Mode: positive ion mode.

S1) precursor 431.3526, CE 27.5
**large [> 25 %]** 151.0756 [C9H11O2+] / 167.0706 [C9H11O3+] / 431.3528 [C28H47O3+ precursor]
**medium [5–25 %]** 57.0708 [C4H9+] / 69.0708 [C5H9+] / 71.0865 [C5H11+] / 81.0707 [C6H9+] / 83.0863 [C6H11+] / 85.1019 [C6H13+] / 93.0705 [C7H9+] / 95.0862 [C7H11+] / 137.0600 [C8H9O2+] / 165.0550 [C9H9O3+] / 165.0913 [C10H13O2+] / 175.0753 [C11H11O2+] / 179.0711 [C10H11O3+] / 189.0912 [C12H13O2+] / 193.0864 [C11H13O3+] / 203.1069 [C13H15O2+] / 207.1021 [C12H15O3+] / 221.1174 [C13H17O3+] / 413.3426 [C28H45O2+]
-> Ion formula C28H47O3+; adduct and structure open.

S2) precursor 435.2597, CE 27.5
**large [> 25 %]** 127.1121 [C8H15O+] / 133.1015 [C10H13+] / 151.1122 [C10H15O+] / 167.0706 [C9H11O3+] / 237.1855 [C15H25O2+]
**medium [5–25 %]** 69.0344 [C4H5O+] / 71.0501 [C4H7O+] / 79.0550 [C6H7+] / 81.0707 [C6H9+] / 85.0292 [C4H5O2+] / 91.0548 [C7H7+] / 93.0706 [C7H9+] / 105.0706 [C8H9+] / 107.0861 [C8H11+] / 109.0652 [C7H9O+] / 109.1016 [C8H13+] / 123.1169 [C9H15+] / 127.0391 [C6H7O3+] / 145.1014 [C11H13+] / 155.1063 [C9H15O2+] / 181.0500 [C9H9O4+] / 303.0503
-> Ion C21H39O9+, likely [M+H]+ of C21H38O9; structure open.

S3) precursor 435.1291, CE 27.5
**large [> 25 %]** 85.0291 [C4H5O2+] / 107.0497 [C7H7O+] / 119.0496 [C8H7O+] / 139.0392 [C7H7O3+] / 273.0759 [C15H13O5+]
**medium [5–25 %]** 61.0293 [C2H5O2+] / 69.0344 [C4H5O+] / 81.0342 [C5H5O+] / 95.0498 [C6H7O+] / 97.0290 [C5H5O2+] / 109.0289 [C6H5O2+] / 123.0445 [C7H7O2+] / 127.0394 [C6H7O3+] / 133.0650 [C9H9O+] / 145.0497 [C6H9O4+] / 145.0649 [C10H9O+] / 147.0443 [C9H7O2+] / 151.0391 [C8H7O3+] / 243.0659 [C14H11O4+] / 245.0813 [C14H13O4+] / 255.0657 [C15H11O4+] / 257.0810 [C15H13O4+]
-> Ion formula C21H23O10+; adduct and structure open.

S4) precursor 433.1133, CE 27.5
**large [> 25 %]** 271.0602 [C15H11O5+] / 286.0473 [C15H10O6+•] / 301.0708 [C16H13O6+]
**medium [5–25 %]** 285.0394 [C15H9O6+]
**small [≤ 5 %]** 69.0344 [C4H5O+] / 71.0499 / 81.0707 / 85.0290 [C4H5O2+] / 127.1118 / 149.0964 / 153.0184 [C7H5O4+] / 155.1064 / 167.1068 / 168.0056 / 235.1694 / 253.1802 / 258.0530 / 271.1898 / 287.0540 / 433.1096 [C21H21O10+ precursor]
-> Level 3: related to the [M+H]+ ion of Qercetin3'-glucoside, O=c1c(O)c(-c2ccc(O)c(OC3OC(CO)C(O)C(O)C3O)c2)oc2cc(O)cc(O)c12, with -O2 (-31.9898 Da). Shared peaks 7, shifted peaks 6. So [M+H]+ of C21H20O10. Likely change: two oxygens fewer. The link is tentative. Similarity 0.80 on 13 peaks.

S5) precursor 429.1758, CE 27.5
**large [> 25 %]** 85.0291 [C4H5O2+] / 127.0393 [C6H7O3+] / 163.1119 [C11H15O+]
**medium [5–25 %]** 69.0343 [C4H5O+] / 81.0342 [C5H5O+] / 87.0084 [C3H3O3+] / 93.0705 [C7H9+] / 95.0497 [C6H7O+] / 97.0290 [C5H5O2+] / 99.0447 [C5H7O2+] / 105.0187 [C3H5O4+] / 105.0703 [C8H9+] / 107.0861 [C8H11+] / 109.0289 [C6H5O2+] / 119.0858 [C9H11+] / 121.1016 [C9H13+] / 145.0498 [C6H9O4+] / 145.1012 [C11H13+] / 159.0291 [C6H7O5+] / 223.1325 [C13H19O3+] / 231.0501 [C9H11O7+] / 411.2045
-> Ion C20H29O10+, likely [M+H]+ of C20H28O10; structure open.

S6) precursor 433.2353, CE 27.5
**large [> 25 %]** 67.0551 [C5H7+] / 79.0550 [C6H7+] / 81.0706 [C6H9+] / 93.0705 [C7H9+] / 95.0861 [C7H11+] / 98.9847 [H4O4P+] / 107.0861 [C8H11+] / 119.0859 [C9H11+] / 155.0105 [C3H8O5P+] / 261.2215 [C18H29O+] / 335.2583 [C21H35O3+]
**medium [5–25 %]** 69.0706 [C5H9+] / 91.0549 [C7H7+] / 105.0706 [C8H9+] / 109.1017 [C8H13+] / 121.1015 [C9H13+] / 131.0859 [C10H11+] / 135.1170 [C10H15+] / 145.1013 [C11H13+] / 149.1332 [C11H17+] / 173.0211 [C3H10O6P+] / 243.2108 [C18H27+]
-> Ion C21H38O7P+, likely [M+H]+ of C21H37O7P; structure open. Likely class: Glycerophospholipids.

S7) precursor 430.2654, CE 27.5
**large [> 25 %]** 59.0501 [C3H7O+] / 117.0916 [C6H13O2+] / 251.1859 [C12H27O5+]
**medium [5–25 %]** 57.0345 [C3H5O+] / 85.0293 [C4H5O2+] / 124.0399 / 175.1332 [C9H19O3+]
**small [≤ 5 %]** 69.0344 / 81.0342 / 86.0972 / 87.0447 / 89.0603 / 97.0288 / 127.0393 / 135.1012 / 164.1057 / 253.1099 / 268.0817 / 283.1205
-> Ion C18H40NO10+, likely [M+NH4]+ of C18H36O10; structure open.

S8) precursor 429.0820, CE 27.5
**large [> 25 %]** 85.0291 [C4H5O2+] / 328.0215 / 343.0451 [C17H11O8+]
**medium [5–25 %]** 216.0418 / 317.0659 [C16H13O7+] / 429.0827 [C21H17O10+ precursor]
**small [≤ 5 %]** 53.0031 / 67.0552 / 81.0707 / 97.0654 / 151.0755 / 163.1119 / 244.0373 / 300.0262
-> Ion formula probably C21H17O10+.

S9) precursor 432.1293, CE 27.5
**large [> 25 %]** 124.0396 [C6H6NO2+] / 145.0286 [C9H5O2+] / 177.0548 [C10H9O3+] / 309.0970 [C15H17O7+]
**medium [5–25 %]** 69.0343 [C4H5O+] / 117.0339 [C8H5O+] / 149.0598 [C9H9O2+]
**small [≤ 5 %]** 80.0502 / 85.0294 / 87.0448 / 89.0392 / 97.0288
-> Ion formula probably C21H22NO9+.

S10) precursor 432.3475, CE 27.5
**large [> 25 %]** 81.0706 [C6H9+] / 95.0862 [C7H11+] / 107.0861 [C8H11+] / 109.1017 [C8H13+] / 119.0859 [C9H11+] / 219.1384 [C14H19O2+] / 397.3104 [C27H41O2+] / 415.3211 [C27H43O3+]
**medium [5–25 %]** 67.0552 [C5H7+] / 69.0707 [C5H9+] / 93.0704 [C7H9+] / 105.0704 [C8H9+] / 121.1016 [C9H13+] / 123.1170 [C9H15+] / 133.1015 [C10H13+] / 135.1174 [C10H15+] / 137.1327 [C10H17+] / 177.1642 [C13H21+] / 191.1070 [C12H15O2+] / 237.1483 [C14H21O3+] / 414.3503 / 432.3461 [C27H46NO3+ precursor]
-> Ion formula C27H46NO3+; adduct and structure open.

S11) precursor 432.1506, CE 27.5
**large [> 25 %]** 97.0290 [C5H5O2+]
**medium [5–25 %]** 89.0604 [C4H9O2+] / 106.0292 [C6H4NO+] / 124.0396 [C6H6NO2+] / 195.1228 [C8H19O5+] / 220.0607 [C11H10NO4+] / 253.1647 / 400.1246 [C17H22NO10+]
**small [≤ 5 %]** 133.0862 [C6H13O3+] / 238.0709
-> Ion formula C18H26NO11+; adduct and structure open.

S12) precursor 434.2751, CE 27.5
**large [> 25 %]** 71.0500 [C4H7O+] / 85.0655 [C5H9O+] / 93.0706 [C7H9+]
**medium [5–25 %]** 67.0551 [C5H7+] / 69.0706 [C5H9+] / 79.0549 [C6H7+] / 81.0707 [C6H9+] / 85.0291 [C4H5O2+] / 91.0548 [C7H7+] / 95.0863 [C7H11+] / 105.0704 [C8H9+] / 107.0861 [C8H11+] / 109.1015 [C8H13+] / 119.0856 [C9H11+] / 121.1018 [C9H13+] / 135.1170 [C10H15+] / 137.0964 [C9H13O+] / 145.1018 [C11H13+] / 149.1327 [C11H17+] / 151.1120 [C10H15O+] / 201.1638 [C15H21+] / 272.0635
-> Ion C21H40NO8+, likely [M+NH4]+ of C21H36O8; structure open.

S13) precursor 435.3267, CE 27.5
**large [> 25 %]** 435.3266 [C30H43O2+ precursor]
**medium [5–25 %]** 69.0708 [C5H9+] / 81.0707 [C6H9+] / 93.0706 [C7H9+] / 95.0862 [C7H11+] / 105.0705 [C8H9+] / 107.0861 [C8H11+] / 109.1017 [C8H13+] / 119.0860 [C9H11+] / 121.1016 [C9H13+] / 131.0859 [C10H11+] / 133.1015 [C10H13+] / 145.1015 [C11H13+] / 147.1171 [C11H15+] / 157.1017 [C12H13+] / 159.1172 [C12H15+] / 161.1329 [C12H17+] / 173.1329 [C13H17+] / 175.1484 [C13H19+] / 187.1485 [C14H19+] / 201.1642 [C15H21+] / 351.2325 [C24H31O2+]
-> Ion formula C30H43O2+; adduct and structure open. Likely class: Prenol lipids.

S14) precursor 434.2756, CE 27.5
**large [> 25 %]** 71.0501 [C4H7O+] / 81.0707 [C6H9+] / 93.0707 [C7H9+] / 95.0862 [C7H11+] / 105.0705 [C8H9+] / 107.0862 [C8H11+] / 125.0966 [C8H13O+] / 133.1016 [C10H13+] / 143.1070 [C8H15O2+] / 167.1434 [C11H19O+] / 219.1748 [C15H23O+]
**medium [5–25 %]** 79.0550 [C6H7+] / 99.0811 [C6H11O+] / 109.1018 [C8H13+] / 119.0862 [C9H11+] / 121.1016 [C9H13+] / 145.1015 [C11H13+] / 147.1174 [C11H15+] / 149.1326 [C11H17+] / 159.1173 [C12H15+] / 201.1644 [C15H21+] / 237.1856 [C15H25O2+]
-> Ion C21H40NO8+, likely [M+NH4]+ of C21H36O8; structure open.

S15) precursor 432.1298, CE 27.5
**large [> 25 %]** 124.0397 [C6H6NO2+] / 147.0443 [C9H7O2+]
**medium [5–25 %]** 78.0346 [C5H4N+] / 81.0343 [C5H5O+] / 91.0549 [C7H7+] / 106.0293 [C6H4NO+] / 119.0496 [C8H7O+] / 121.0652 [C8H9O+] / 123.0445 [C7H7O2+] / 250.0716 [C12H12NO5+] / 268.0819 [C12H14NO6+] / 432.1291 [C21H22NO9+ precursor]
**small [≤ 5 %]** 69.0343 / 85.0292 / 109.0290 [C6H5O2+] / 127.0393 / 271.0602 [C15H11O5+] / 414.1182 [C21H20NO8+]
-> Ion C21H22NO9+, likely [M+H]+ of C21H21NO9; structure open.
Candidates for C21H21NO9 [M+H]+, with the chance of each: O=C(C=Cc1ccc(O)cc1)OC1OC(COC(=O)c2cccnc2)C(O)C(O)C1O (in silico) 0.15; O=C(C=Cc1ccc(O)cc1)OCC1OC(OC(=O)c2cccnc2)C(O)C(O)C1O (in silico) 0.04; other 0.81

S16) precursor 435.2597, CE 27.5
**large [> 25 %]** 127.1121 [C8H15O+] / 151.1121 [C10H15O+] / 237.1855 [C15H25O2+] / 303.0501
**medium [5–25 %]** 69.0342 [C4H5O+] / 71.0501 [C4H7O+] / 73.0291 [C3H5O2+] / 81.0706 [C6H9+] / 93.0704 [C7H9+] / 105.0703 [C8H9+] / 107.0860 [C8H11+] / 109.0653 [C7H9O+] / 109.1014 [C8H13+] / 119.0857 [C9H11+] / 125.0962 [C8H13O+] / 133.1012 [C10H13+] / 143.1069 [C8H15O2+] / 145.1015 [C11H13+] / 155.1070 [C9H15O2+] / 167.0704 [C9H11O3+] / 201.1638 [C15H21+] / 219.1745 [C15H23O+]
-> Ion C21H39O9+, likely [M+H]+ of C21H38O9; structure open.

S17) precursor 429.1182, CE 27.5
**large [> 25 %]** 183.0290 [C8H7O5+] / 340.0582 [C18H12O7+•] / 411.1075 [C22H19O8+]
**medium [5–25 %]** 67.0551 [C5H7+] / 81.0343 [C5H5O+] / 81.0707 [C6H9+] / 147.1169 [C11H15+] / 168.0055 [C7H4O5+•] / 173.0596 [C11H9O2+] / 186.0164 [C7H6O6+•] / 215.0701 [C13H11O3+] / 228.0783 [C14H12O3+•] / 255.0652 [C15H11O4+] / 311.0553 [C17H11O6+] / 322.0834 / 327.0863 [C18H15O6+] / 339.0504 [C18H11O7+] / 354.0744 / 355.0813 [C19H15O7+] / 378.0734 / 393.0969 [C22H17O7+] / 396.0848
-> Ion formula C22H21O9+; adduct and structure open.

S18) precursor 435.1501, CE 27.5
**large [> 25 %]** 127.0393 [C6H7O3+]
**medium [5–25 %]** 85.0291 [C4H5O2+] / 289.0922 [C12H17O8+]
**small [≤ 5 %]** 71.0500 [C4H7O+] / 107.0496
-> Ion C18H27O12+, likely [M+H]+ of C18H26O12; structure open. Likely class: Organooxygen compounds.
Candidates for C18H26O12 [M+H]+, with the chance of each: Cc1occc(=O)c1OC1OC(COC2OC(C)C(O)C(O)C2O)C(O)C(O)C1O (in silico) 0.10; other 0.90

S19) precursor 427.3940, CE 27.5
**large [> 25 %]** 67.0551 [C5H7+] / 69.0707 [C5H9+] / 81.0707 [C6H9+] / 93.0705 [C7H9+] / 95.0861 [C7H11+] / 107.0861 [C8H11+] / 109.1017 [C8H13+] / 121.1016 [C9H13+] / 123.1172 [C9H15+] / 135.1169 [C10H15+] / 149.1328 [C11H17+] / 427.3943 [C30H51O+ precursor]
**medium [5–25 %]** 55.0551 [C4H7+] / 79.0549 [C6H7+] / 83.0862 [C6H11+] / 105.0705 [C8H9+] / 111.1174 [C8H15+] / 119.0857 [C9H11+] / 137.1328 [C10H17+] / 147.1167 [C11H15+] / 163.1479 [C12H19+] / 409.3840 [C30H49+]
-> Ion C30H51O+, likely [M+H]+ of C30H50O; structure open. Likely class: Prenol lipids.
Candidates for C30H50O [M+H]+, with the chance of each: Friedelin, CC1C(=O)CCC2C1(C)CCC1C2(C)CCC2(C)C3CC(C)(C)CCC3(C)CCC12C 0.48; Germanicol, CC1(C)C=C2C3CCC4C5(C)CCC(O)C(C)(C)C5CCC4(C)C3(C)CCC2(C)CC1 0.08; CC1C(=O)CCC2C1(C)CCC1(C)C3(C)CCC4(C)CCC(C)(C)CC4C3CCC21C 0.05; CC1CC(C)(C)CC2C1CCC1(C)C3CCC4(C)C(C)C(=O)CCC4C3(C)CCC21C 0.03; other 0.36

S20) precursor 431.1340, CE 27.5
**large [> 25 %]** 269.0810 [C16H13O4+] / 431.1340 [C22H23O9+ precursor]
**medium [5–25 %]** 213.0912 [C14H13O2+] / 254.0576
**small [≤ 5 %]** 198.0676 / 226.0623
-> [M+H]+ of Ononin (C22H22O9); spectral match. COc1ccc(-c2coc3cc(OC4OC(CO)C(O)C(O)C4O)ccc3c2=O)cc1 Isomers are not excluded. Class: Phenylpropanoids and polyketides > Isoflavonoids. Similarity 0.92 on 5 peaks.

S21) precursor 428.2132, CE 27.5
**large [> 25 %]** 99.0810 [C6H11O+]
**medium [5–25 %]** 57.0344 [C3H5O+] / 69.0344 [C4H5O+] / 73.0293 [C3H5O2+] / 81.0706 [C6H9+] / 85.0291 [C4H5O2+] / 97.0290 [C5H5O2+] / 115.0394 [C5H7O3+] / 117.0914 [C6H13O2+] / 121.0653 [C8H9O+] / 127.0394 [C6H7O3+] / 133.0499 [C5H9O4+] / 136.0759 / 145.0497 [C6H9O4+] / 164.0709 [C9H10NO2+]
**small [≤ 5 %]** 61.0293 / 70.0660 / 87.0448 / 109.0288 / 150.0771 [C5H12NO4+] / 225.0703 / 267.1343
-> Ion C17H34NO11+, likely [M+NH4]+ of C17H30O11; structure open. Likely class: Fatty Acyls.
Candidates for C17H30O11 [M+NH4]+, with the chance of each: CCC(=O)CCCOC1OC(COC2OCC(O)(CO)C2O)C(O)C(O)C1O (in silico) 0.11; other 0.89

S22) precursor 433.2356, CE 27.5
**large [> 25 %]** 67.0551 [C5H7+] / 81.0706 [C6H9+] / 93.0705 [C7H9+] / 95.0861 [C7H11+] / 98.9848 [H4O4P+] / 261.2217 [C18H29O+] / 335.2582 [C21H35O3+]
**medium [5–25 %]** 55.0552 [C4H7+] / 69.0708 [C5H9+] / 79.0550 [C6H7+] / 91.0549 [C7H7+] / 105.0704 [C8H9+] / 107.0859 [C8H11+] / 109.1016 [C8H13+] / 119.0860 [C9H11+] / 121.1014 [C9H13+] / 131.0855 [C10H11+] / 135.1172 [C10H15+] / 149.1325 [C11H17+] / 155.0101 [C3H8O5P+] / 173.0211 [C3H10O6P+] / 243.2109 [C18H27+]
-> Ion C21H38O7P+, likely [M+H]+ of C21H37O7P; structure open. Likely class: Glycerophospholipids.

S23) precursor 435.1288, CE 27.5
**large [> 25 %]** 85.0291 [C4H5O2+] / 107.0496 [C7H7O+] / 119.0494 [C8H7O+] / 123.0443 [C7H7O2+] / 139.0391 [C7H7O3+] / 273.0758 [C15H13O5+]
**medium [5–25 %]** 61.0292 [C2H5O2+] / 69.0343 [C4H5O+] / 81.0343 [C5H5O+] / 95.0497 [C6H7O+] / 97.0290 [C5H5O2+] / 109.0290 [C6H5O2+] / 127.0391 [C6H7O3+] / 145.0497 [C6H9O4+] / 147.0441 [C9H7O2+] / 149.0233 [C8H5O3+] / 151.0391 [C8H7O3+] / 215.0702 [C13H11O3+] / 243.0659 [C14H11O4+] / 245.0811 [C14H13O4+] / 255.0648 [C15H11O4+] / 257.0811 [C15H13O4+]
-> Ion formula C21H23O10+; adduct and structure open.

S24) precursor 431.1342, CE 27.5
**large [> 25 %]** 269.0810 [C16H13O4+]
**medium [5–25 %]** 213.0913 [C14H13O2+] / 254.0577
**small [≤ 5 %]** 118.0417 / 183.0293 / 226.0628 / 237.0550 [C15H9O3+] / 253.0500 [C15H9O4+]
-> C22H22O9, seen as [M+H]+. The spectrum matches Ononin, COc1ccc(-c2coc3cc(OC4OC(CO)C(O)C(O)C4O)ccc3c2=O)cc1 (MSI level 2). Isomers are not excluded. Belongs to Phenylpropanoids and polyketides / Isoflavonoids.

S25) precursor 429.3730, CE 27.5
**large [> 25 %]** 165.0912 [C10H13O2+] / 429.3730 [C29H49O2+ precursor]
**medium [5–25 %]** 57.0708 [C4H9+] / 67.0550 [C5H7+] / 71.0864 [C5H11+] / 81.0706 [C6H9+] / 85.1019 [C6H13+] / 95.0861 [C7H11+] / 107.0861 [C8H11+] / 109.1016 [C8H13+] / 121.1013 [C9H13+] / 135.0807 [C9H11O+] / 137.0964 [C9H13O+] / 149.0963 [C10H13O+] / 163.1119 [C11H15O+] / 175.1119 [C12H15O+] / 177.0914 [C11H13O2+] / 191.1071 [C12H15O2+] / 205.1226 [C13H17O2+]
**small [≤ 5 %]** 69.0707 [C5H9+] / 119.0858 [C9H11+] / 219.1388 [C14H19O2+]
-> Ion formula C29H49O2+; adduct and structure open. Likely class: Prenol lipids.
Candidates, with the chance of each: Cc1c(C)c2c(c(C)c1O)C=CC(C)(CCCC(C)CCCC(C)CCCC(C)C)O2 as [M+H]+ 0.12; Tocopherylquinone, CC1=C(C)C(=O)C(CCC(C)(O)CCCC(C)CCCC(C)CCCC(C)C)=C(C)C1=O as [M+H-H2O]+ 0.09; Cc1c(C)c2c(c(C)c1O)CCC(C)(CCCC(C)CCCC(C)CCCC(C)(C)O)O2 as [M+H-H2O]+ 0.04; 13-hydroxy-alpha-tocopherol, Cc1c(C)c2c(c(C)c1O)CCC(C)(CCCC(C)CCCC(C)CCCC(C)CO)O2 as [M+H-H2O]+ 0.03; other 0.72
